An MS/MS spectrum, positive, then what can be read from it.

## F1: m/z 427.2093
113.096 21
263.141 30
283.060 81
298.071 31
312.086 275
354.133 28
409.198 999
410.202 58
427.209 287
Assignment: C23H32NaO6+; most likely C23H32O6 as [M+Na]+. No structure assigned. Observed at 38.6 min.
Assigned peaks: m/z 427.209 precursor; m/z 409.198 C23H30NaO5+

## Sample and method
Species: Aspergillus nidulans
MS platform: Q Exactive
Study design: Aspergillus nidulans wild type is compared with a strain in which the histone deacetylase RpdA is knocked down, to see how HDAC loss changes the secondary metabolome. Three biological replicates of each strain were extracted with organic solvent.
Preparation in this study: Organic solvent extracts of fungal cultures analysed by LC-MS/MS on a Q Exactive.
Genotype: wild type
Extract: organic solvent extract
Strain: FGSC A4
Title: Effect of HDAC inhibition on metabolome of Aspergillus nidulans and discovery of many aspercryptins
